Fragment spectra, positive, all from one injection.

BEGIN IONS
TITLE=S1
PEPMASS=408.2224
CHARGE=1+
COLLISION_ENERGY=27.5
229.1431 94 C12H21O4+ loss of C6H13NO5
183.1378 10 C11H19O2+
165.1271 56 C11H17O+
147.1166 100 C11H15+
123.1168 41 C9H15+
121.1012 29 C9H13+
119.0855 30 C9H11+
107.0857 12 C8H11+
105.0701 33 C8H9+
97.0287 11 C5H5O2+
95.0858 14 C7H11+
93.0701 11 C7H9+
91.0546 17 C7H7+
85.0289 35 C4H5O2+
81.0704 68 C6H9+
69.0705 16 C5H9+
69.0341 10 C4H5O+
67.0549 17 C5H7+
END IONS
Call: Likely formula C18H30O9 ([M+NH4]+, ion C18H34NO9+). (p = 0.99).

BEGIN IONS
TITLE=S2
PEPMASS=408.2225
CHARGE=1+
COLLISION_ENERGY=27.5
229.1431 73 C12H21O4+ loss of C6H13NO5
211.1326 30 C12H19O3+ loss of C6H15NO6
147.1167 28 C11H15+
133.1011 100 C10H13+
119.0856 30 C9H11+
109.1013 23 C8H13+
109.0650 20 C7H9O+
107.0857 27 C8H11+
105.0701 44 C8H9+
99.0807 57 C6H11O+
95.0858 30 C7H11+
93.0702 23 C7H9+
91.0546 46 C7H7+
85.0289 29 C4H5O2+
81.0704 80 C6H9+
81.0340 25
79.0547 26 C6H7+
67.0549 38 C5H7+
END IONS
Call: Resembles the [M+NH4]+ spectrum of 12:4+3O fatty acyl hexoside (O=C(O)CC1CCC(=O)C1CC=CCCOC1OC(CO)C(O)C(O)C1O, m/z 406.2072); the precursor differs by +H2. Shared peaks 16, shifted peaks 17. Ion C18H34NO9+, neutral C18H30O9. Treat the relationship as a lead only.

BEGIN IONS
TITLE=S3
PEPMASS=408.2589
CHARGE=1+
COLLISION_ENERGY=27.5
211.1691 100 C13H23O2+ loss of C6H15NO6
193.1586 70 C13H21O+
175.1478 82 C13H19+
149.1324 19 C11H17+
135.1167 59 C10H15+
133.1011 63 C10H13+
123.1170 21 C9H15+
119.0856 33 C9H11+
109.1014 51 C8H13+
109.0650 16 C7H9O+
107.0857 36 C8H11+
97.0651 22 C6H9O+
95.0859 37 C7H11+
93.0702 28 C7H9+
85.0290 17 C4H5O2+
83.0861 18 C6H11+
81.0704 20 C6H9+
69.0706 28 C5H9+
END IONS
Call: Likely formula C19H34O8 ([M+NH4]+, ion C19H38NO8+). (p = 0.99).

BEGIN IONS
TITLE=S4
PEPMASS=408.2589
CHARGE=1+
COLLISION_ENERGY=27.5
211.1689 100 C13H23O2+ loss of C6H15NO6
193.1584 26 C13H21O+
175.1478 23 C13H19+
135.1166 39 C10H15+
133.1010 15 C10H13+
125.0959 13 C8H13O+
123.0803 9 C8H11O+
119.0855 11 C9H11+
109.1013 32 C8H13+
107.0857 18 C8H11+
99.0443 85 C5H7O2+
95.0859 25 C7H11+
93.0702 13 C7H9+
85.0289 9 C4H5O2+
83.0860 10 C6H11+
81.0704 13 C6H9+
71.0497 38 C4H7O+
69.0705 20 C5H9+
END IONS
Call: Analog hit: a known compound | CC(=O)CCC1=C(C)C(OC2OC(CO)C(O)C(O)C2O)C(O)CC1(C)C | [M+NH4]+ | delta +2.0157 | +H2. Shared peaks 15, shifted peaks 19. Likely C19H34O8, observed as [M+NH4]+. The link is tentative.

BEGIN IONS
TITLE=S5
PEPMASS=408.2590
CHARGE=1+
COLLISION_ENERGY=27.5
211.1691 100 C13H23O2+ loss of C6H15NO6
193.1585 53 C13H21O+
175.1479 56 C13H19+
149.1324 18 C11H17+
135.1168 49 C10H15+
133.1011 49 C10H13+
123.1169 28 C9H15+
119.0857 24 C9H11+
109.1014 42 C8H13+
107.0858 30 C8H11+
107.0494 33 C7H7O+
105.0338 25 C7H5O+
97.0651 19 C6H9O+
95.0859 30 C7H11+
93.0703 22 C7H9+
81.0704 21 C6H9+
72.0814 26
69.0706 25 C5H9+
END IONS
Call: Composition C19H38NO8+; not identified further. (p = 1.00).

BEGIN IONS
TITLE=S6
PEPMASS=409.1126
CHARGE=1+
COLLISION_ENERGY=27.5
289.0698 5
169.0493 2
163.0387 100 C9H7O3+
145.0283 19 C9H5O2+
135.0439 27 C8H7O2+
127.0389 61 C6H7O3+
117.0336 10 C8H5O+
109.0287 5 C6H5O2+
107.0495 4
99.0443 7 C5H7O2+
95.0859 2
92.0579 2
91.0546 12 C7H7+
89.0389 6 C7H5+
85.0289 4
81.0339 6 C5H5O+
71.0498 4 C4H7O+
67.0185 26 C4H3O+
END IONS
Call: Composition C19H21O10+; not identified further. (p = 0.98).

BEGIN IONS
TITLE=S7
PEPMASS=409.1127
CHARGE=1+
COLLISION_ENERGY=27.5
229.1426 9
163.0387 100 C9H7O3+
147.1166 10 C11H15+
145.0284 18 C9H5O2+
143.0338 15 C6H7O4+
135.0438 23 C8H7O2+
127.0389 59 C6H7O3+
117.0336 11 C8H5O+
109.0286 6 C6H5O2+
105.0702 6 C8H9+
105.0337 16 C7H5O+
99.0444 7 C5H7O2+
95.0858 8 C7H11+
89.0389 8 C7H5+
85.0289 7 C4H5O2+
81.0704 11 C6H9+
81.0340 8 C5H5O+
67.0185 26 C4H3O+
END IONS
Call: Composition C19H21O10+; not identified further. (p = 0.98).

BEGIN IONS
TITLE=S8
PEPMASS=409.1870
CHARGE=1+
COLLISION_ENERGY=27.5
205.0969 28 C11H13N2O2+
195.1014 4
188.0703 100 C11H10NO2+
170.0598 8 C11H8NO+
168.0737 4
167.0700 11 C9H11O3+
166.0725 5
163.0749 6 C10H11O2+
159.0915 9 C10H11N2+
146.0599 91 C9H8NO+
144.0806 21 C10H10N+
135.0801 4 C9H11O+
132.0807 9 C9H10N+
118.0652 27 C8H8N+
113.0235 8 C5H5O3+
107.0494 8 C7H7O+
95.0129 5 C5H3O2+
85.0289 5 C4H5O2+
END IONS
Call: Composition C22H25N4O4+; not identified further. Likely class: Indoles and derivatives. (p = 1.00).
Candidates for C11H12N2O2 [2M+H]+, with the chance of each: Tryptophan, NC(Cc1c[nH]c2ccccc12)C(=O)O 30% | something else 70%

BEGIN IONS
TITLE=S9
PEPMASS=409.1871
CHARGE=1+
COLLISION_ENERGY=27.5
205.0968 26 C11H13N2O2+
188.0702 100 C11H10NO2+
170.0597 7 C11H8NO+
168.0737 4
167.0701 11 C9H11O3+
166.0720 20
163.0749 6 C10H11O2+
159.0915 9 C10H11N2+
146.0598 87 C9H8NO+
144.0806 21 C10H10N+
132.0807 7 C9H10N+
118.0651 26 C8H8N+
114.0551 6 C5H8NO2+
113.0234 14 C5H5O3+
107.0493 6 C7H7O+
95.0130 9 C5H3O2+
85.0289 5 C4H5O2+
69.0342 4
END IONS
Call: Composition C22H25N4O4+; not identified further. Likely class: Indoles and derivatives. (p = 1.00).
Candidates for C11H12N2O2 [2M+H]+, with the chance of each: Tryptophan, NC(Cc1c[nH]c2ccccc12)C(=O)O 30% | something else 70%

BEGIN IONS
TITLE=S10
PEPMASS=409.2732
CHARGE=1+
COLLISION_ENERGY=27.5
409.2735 21 C27H37O3+ (precursor)
221.1535 28 C14H21O2+ loss of C13H16O
157.1011 22 C12H13+
145.1008 35 C11H13+
143.0855 25 C11H11+
133.1009 30 C10H13+
131.0854 25 C10H11+
121.0651 20 C8H9O+
119.0856 52 C9H11+
107.0858 35 C8H11+
105.0701 100 C8H9+
95.0859 35 C7H11+
95.0495 35 C6H7O+
93.0703 54 C7H9+
91.0546 48 C7H7+
81.0704 46 C6H9+
79.0548 32 C6H7+
67.0549 23 C5H7+
END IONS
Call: Composition C27H37O3+; not identified further. (p = 0.99).

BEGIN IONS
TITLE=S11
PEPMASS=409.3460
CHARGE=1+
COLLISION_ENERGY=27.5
409.3452 100 C29H45O+ (precursor)
285.2204 15
269.2254 13
255.2103 20 C19H27+ loss of C10H18O
215.1791 13 C16H23+ loss of C13H22O
163.1478 41 C12H19+
149.1323 36 C11H17+
147.1166 22 C11H15+
145.1009 14 C11H13+
133.1008 19 C10H13+
121.1011 20 C9H13+
119.0854 20 C9H11+
107.0857 33 C8H11+
105.0701 14 C8H9+
95.0858 29 C7H11+
93.0701 24 C7H9+
81.0703 28 C6H9+
69.0705 14 C5H9+
END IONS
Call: Composition C29H45O+; not identified further. (p = 1.00).

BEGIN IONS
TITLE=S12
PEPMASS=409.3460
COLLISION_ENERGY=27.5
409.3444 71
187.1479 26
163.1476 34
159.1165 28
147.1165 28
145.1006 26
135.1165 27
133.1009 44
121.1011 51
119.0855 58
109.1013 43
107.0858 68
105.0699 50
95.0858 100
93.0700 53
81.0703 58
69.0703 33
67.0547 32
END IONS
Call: No annotation.

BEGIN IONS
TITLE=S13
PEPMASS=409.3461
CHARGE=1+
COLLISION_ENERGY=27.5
409.3456 85 C29H45O+ (precursor)
205.1584 46 C14H21O+
203.1793 89 C15H23+
177.1636 39 C13H21+
175.1478 34 C13H19+
149.1323 42 C11H17+
147.1167 34 C11H15+
135.1166 32 C10H15+
133.1011 41 C10H13+
121.1011 72 C9H13+
119.0856 50 C9H11+
109.1014 50 C8H13+
107.0857 94 C8H11+
105.0701 45 C8H9+
95.0858 100 C7H11+
93.0702 46 C7H9+
81.0704 47 C6H9+
69.0705 32 C5H9+
END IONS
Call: Level 3: related to the [M+H-H2O]+ ion of Dipterocarpol, CC(C)=CCCC(C)(O)C1CCC2(C)C1CCC1C3(C)CCC(=O)C(C)(C)C3CCC12C, with -CH4 (-16.0313 Da). (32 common, 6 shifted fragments) Ion formula C29H45O+.

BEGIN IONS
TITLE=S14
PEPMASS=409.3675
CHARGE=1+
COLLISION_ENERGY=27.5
391.3562 22 C26H47O2+ loss of H2O
125.0597 100 C7H9O2+
107.0494 7 C7H7O+
92.0926 5
89.0601 5
79.0548 3
69.0704 5 C5H9+
57.0705 3
55.0550 5 C4H7+
END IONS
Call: Composition C26H49O3+; not identified further. (p = 0.98).

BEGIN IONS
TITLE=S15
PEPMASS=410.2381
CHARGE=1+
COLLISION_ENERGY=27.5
231.1946 11
231.1587 19 C12H23O4+ loss of C6H13NO5
213.1846 100 C13H25O2+ loss of C5H11NO7
195.1742 51 C13H23O+
177.1635 35 C13H21+
153.1272 18 C10H17O+
135.1167 38 C10H15+
121.1013 39 C9H13+
109.1014 92 C8H13+
107.0858 28 C8H11+
95.0859 29 C7H11+
93.0702 25 C7H9+
85.0289 25 C4H5O2+
81.0704 38 C6H9+
79.0548 12 C6H7+
71.0498 43 C4H7O+
69.0706 23 C5H9+
67.0549 30 C5H7+
END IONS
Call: Likely formula C18H32O9 ([M+NH4]+, ion C18H36NO9+). Likely class: Fatty Acyls. (p = 0.94).

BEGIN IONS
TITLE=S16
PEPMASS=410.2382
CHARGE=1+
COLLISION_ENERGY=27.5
231.1587 89 C12H23O4+ loss of C6H13NO5
213.1485 12 C12H21O3+ loss of C6H15NO6
195.1378 26 C12H19O2+
177.1271 23 C12H17O+
159.1167 16
153.1271 40 C10H17O+
149.1326 17 C11H17+
135.1167 100 C10H15+
133.1010 15 C10H13+
107.0858 27 C8H11+
95.0858 24 C7H11+
93.0703 58 C7H9+
85.0289 18 C4H5O2+
81.0704 29 C6H9+
79.0547 26 C6H7+
71.0498 14 C4H7O+
69.0706 27 C5H9+
67.0549 22 C5H7+
END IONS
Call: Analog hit: 12:4+3O fatty acyl hexoside | O=C(O)CC1CCC(=O)C1CC=CCCOC1OC(CO)C(O)C(O)C1O | [M+NH4]+ | delta +4.0313 | +H4. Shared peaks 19, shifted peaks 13. Formula C18H32O9, [M+NH4]+. The formula is firmer than the structure.

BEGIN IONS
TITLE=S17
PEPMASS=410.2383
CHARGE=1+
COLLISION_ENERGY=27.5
213.1482 100 C12H21O3+ loss of C6H15NO6
195.1377 39 C12H19O2+
177.1271 42 C12H17O+
159.1166 44 C12H15+
149.1323 21 C11H17+
135.1167 70 C10H15+
133.1009 25 C10H13+
131.0855 22 C10H11+
107.0858 29 C8H11+
97.0650 20 C6H9O+
95.0858 53 C7H11+
93.0702 66 C7H9+
85.0653 25 C5H9O+
85.0288 20 C4H5O2+
81.0704 78 C6H9+
79.0547 28 C6H7+
71.0498 34 C4H7O+
67.0549 45 C5H7+
END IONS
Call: Likely formula C18H32O9 ([M+NH4]+, ion C18H36NO9+). (p = 0.98).

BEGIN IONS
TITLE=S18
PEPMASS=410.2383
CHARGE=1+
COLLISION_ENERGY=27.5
231.1588 100 C12H23O4+ loss of C6H13NO5
213.1485 31 C12H21O3+ loss of C6H15NO6
195.1377 42 C12H19O2+
177.1271 55 C12H17O+
159.1166 45
149.1323 19 C11H17+
135.1166 55 C10H15+
133.1012 22 C10H13+
131.0854 20 C10H11+
107.0858 23 C8H11+
95.0859 58 C7H11+
93.0702 50 C7H9+
85.0653 29 C5H9O+
85.0288 25 C4H5O2+
81.0704 51 C6H9+
79.0547 19 C6H7+
71.0498 36 C4H7O+
67.0549 33 C5H7+
END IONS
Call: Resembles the [M+NH4]+ spectrum of 12:4+3O fatty acyl hexoside (O=C(O)CC1CCC(=O)C1CC=CCCOC1OC(CO)C(O)C(O)C1O, m/z 406.2072); the precursor differs by +H4. 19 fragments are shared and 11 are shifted. Formula C18H32O9, [M+NH4]+. The formula is firmer than the structure.

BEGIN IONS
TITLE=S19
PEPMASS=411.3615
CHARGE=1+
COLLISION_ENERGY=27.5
411.3613 32 C29H47O+ (precursor)
203.1795 62 C15H23+
191.1789 34 C14H23+
189.1633 41 C14H21+
175.1476 59 C13H19+
161.1322 39 C12H17+
147.1166 42 C11H15+
135.1167 34 C10H15+
133.1009 55 C10H13+
121.1013 47 C9H13+
119.0854 55 C9H11+
109.1016 41 C8H13+
107.0857 65 C8H11+
105.0698 42 C8H9+
95.0859 100 C7H11+
93.0702 51 C7H9+
81.0704 54 C6H9+
69.0706 41 C5H9+
END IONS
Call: Composition C29H47O+; not identified further. Likely class: Prenol lipids. (p = 1.00).

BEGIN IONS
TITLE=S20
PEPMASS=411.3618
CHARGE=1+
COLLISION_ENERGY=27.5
411.3592 29 C29H47O+ (precursor)
189.1635 29 C14H21+
175.1480 37 C13H19+
161.1325 34 C12H17+
147.1168 29 C11H15+
135.1160 42 C10H15+
133.1009 42 C10H13+
121.1015 43 C9H13+
119.0857 49 C9H11+
109.1012 69 C8H13+
107.0857 60 C8H11+
105.0701 38 C8H9+
95.0859 100 C7H11+
93.0702 43 C7H9+
81.0705 59 C6H9+
69.0704 39 C5H9+
67.0549 51 C5H7+
55.0550 28 C4H7+
END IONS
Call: Composition C29H47O+; not identified further. (p = 1.00).

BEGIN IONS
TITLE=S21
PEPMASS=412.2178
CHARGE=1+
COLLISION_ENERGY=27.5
184.0734 19 C9H12O4+•
155.0701 18 C8H11O3+
145.0493 20 C6H9O4+
127.0390 33 C6H7O3+
109.0285 21 C6H5O2+
105.0337 21 C7H5O+
105.0184 18 C3H5O4+
104.1072 24
97.0287 49 C5H5O2+
95.0496 18 C6H7O+
87.0082 25 C3H3O3+
86.0969 20
85.0289 100 C4H5O2+
81.0340 25 C5H5O+
73.0290 35 C3H5O2+
69.0706 58 C5H9+
69.0342 56 C4H5O+
57.0343 26 C3H5O+
END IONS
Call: Composition C17H34NO10+; not identified further. Likely class: Fatty Acyls. (p = 1.00).

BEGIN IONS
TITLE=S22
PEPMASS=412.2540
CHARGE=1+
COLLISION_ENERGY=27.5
233.1746 4
146.0600 100
129.1274 34 C8H17O+
111.1171 22 C8H15+
109.1013 4
105.0549 9 C4H9O3+
105.0338 13 C7H5O+
97.0287 4 C5H5O2+
87.0445 9 C4H7O2+
85.0289 11 C4H5O2+
81.0341 4
73.0654 9 C4H9O+
71.0862 5 C5H11+
69.0706 26 C5H9+
69.0342 5 C4H5O+
59.0499 36 C3H7O+
57.0707 7 C4H9+
55.0551 4 C4H7+
END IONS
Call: Composition C18H38NO9+; not identified further. Likely class: Fatty Acyls. (p = 0.99).

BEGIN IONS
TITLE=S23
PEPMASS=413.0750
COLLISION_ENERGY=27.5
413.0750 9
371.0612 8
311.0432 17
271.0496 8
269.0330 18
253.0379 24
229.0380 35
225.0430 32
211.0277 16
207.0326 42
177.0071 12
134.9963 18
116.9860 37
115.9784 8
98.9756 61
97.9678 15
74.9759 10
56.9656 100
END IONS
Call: No annotation.

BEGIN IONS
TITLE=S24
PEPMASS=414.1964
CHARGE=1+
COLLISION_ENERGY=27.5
145.0492 24 C6H9O4+
133.0494 26 C5H9O4+
128.0708 11
127.0391 18 C6H7O3+
115.0390 58 C5H7O3+
109.0286 11 C6H5O2+
106.0372 16
105.0336 38 C7H5O+
97.0286 84 C5H5O2+
87.0444 25 C4H7O2+
85.0289 100 C4H5O2+
81.0340 16 C5H5O+
73.0654 9 C4H9O+
73.0290 99 C3H5O2+
69.0341 79 C4H5O+
61.0291 20 C2H5O2+
59.0499 10 C3H7O+
57.0343 69 C3H5O+
END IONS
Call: Likely formula C16H28O11 ([M+NH4]+, ion C16H32NO11+). Likely class: Fatty Acyls. (p = 0.97).
Candidates for C16H28O11 [M+NH4]+, with the chance of each: CC(C)CC(=O)OC1OC(COC2OCC(O)C(O)C2O)C(O)C(O)C1O (in silico) 13% | CCC(C)C(=O)OC1OC(COC2OCC(O)C(O)C2O)C(O)C(O)C1O 6% | something else 81%

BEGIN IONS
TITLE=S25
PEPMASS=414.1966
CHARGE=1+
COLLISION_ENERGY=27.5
229.1051 7
199.0962 14 C10H15O4+
145.0493 21 C6H9O4+
133.0493 38 C5H9O4+
127.0388 21 C6H7O3+
115.0391 50 C5H7O3+
109.0285 6 C6H5O2+
99.0442 7 C5H7O2+
97.0287 66 C5H5O2+
87.0445 42 C4H7O2+
85.0653 24 C5H9O+
85.0288 100 C4H5O2+
83.0496 5 C5H7O+
81.0340 11 C5H5O+
73.0290 12 C3H5O2+
69.0341 82 C4H5O+
61.0292 10 C2H5O2+
57.0343 25 C3H5O+
END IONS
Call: Likely formula C16H28O11 ([M+NH4]+, ion C16H32NO11+). (p = 0.98).

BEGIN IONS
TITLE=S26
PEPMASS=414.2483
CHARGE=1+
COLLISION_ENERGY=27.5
303.1957 31 C19H27O3+ loss of C2H9NO4
157.1006 42 C12H13+
145.1011 78 C11H13+
131.0854 44 C10H11+
121.0648 38 C8H9O+
119.0856 51 C9H11+
117.0700 34 C9H9+
109.0650 36 C7H9O+
107.0853 32 C8H11+
105.0702 100 C8H9+
95.0860 40 C7H11+
95.0495 55 C6H7O+
93.0703 100 C7H9+
91.0546 84 C7H7+
81.0704 83 C6H9+
79.0548 60 C6H7+
67.0549 43 C5H7+
55.0550 36 C4H7+
END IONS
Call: Likely formula C21H32O7 ([M+NH4]+, ion C21H36NO7+). (p = 0.99).

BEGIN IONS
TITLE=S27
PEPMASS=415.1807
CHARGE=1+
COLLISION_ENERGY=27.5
253.1275 3
163.0597 8 C6H11O5+
152.0565 7
145.0494 23 C6H9O4+
127.0389 19 C6H7O3+
109.0286 8 C6H5O2+
99.0444 5 C5H7O2+
98.9758 3
97.0287 20 C5H5O2+
91.0394 5 C3H7O3+
85.0289 100 C4H5O2+
81.0340 6 C5H5O+
73.0654 35 C4H9O+
73.0291 4 C3H5O2+
69.0341 19 C4H5O+
61.0291 9 C2H5O2+
57.0342 6 C3H5O+
55.0551 5 C4H7+
END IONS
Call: Likely formula C16H30O12 ([M+H]+, ion C16H31O12+). (p = 0.97).
Candidates for C16H30O12 [M+H]+, with the chance of each: OCCCCOC1OC(COC2OC(CO)C(O)C(O)C2O)C(O)C(O)C1O 10% | OCC1OC(OCCCCOC2OC(CO)C(O)C(O)C2O)C(O)C(O)C1O 6% | something else 84%

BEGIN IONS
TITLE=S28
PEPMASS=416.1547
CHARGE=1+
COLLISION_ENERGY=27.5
267.0857 13 C13H15O6+ loss of C5H11NO4
249.0753 23 C13H13O5+ loss of C5H13NO5
127.0389 5 C6H7O3+
123.0441 7 C7H7O2+
109.0286 9 C6H5O2+
105.0337 100 C7H5O+
99.0443 3
97.0287 11 C5H5O2+
95.0494 5 C6H7O+
85.0288 6 C4H5O2+
81.0340 16 C5H5O+
79.0547 3
69.0341 6 C4H5O+
53.0394 4
END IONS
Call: Likely formula C18H22O10 ([M+NH4]+, ion C18H26NO10+). (p = 0.80).

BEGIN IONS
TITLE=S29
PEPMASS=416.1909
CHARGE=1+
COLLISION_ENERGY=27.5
309.0958 5
167.0701 3
147.0439 100 C9H7O2+
123.0443 3
119.0492 28 C8H7O+
106.0370 2
105.0701 2
105.0338 10 C7H5O+
97.0652 2
91.0546 9 C7H7+
85.0289 3
79.0547 6 C6H7+
69.0342 2
END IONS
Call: Likely formula C19H26O9 ([M+NH4]+, ion C19H30NO9+). (p = 0.97).

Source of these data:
Organism listed for the study: Prunus persica
MS platform: Q Exactive
Study: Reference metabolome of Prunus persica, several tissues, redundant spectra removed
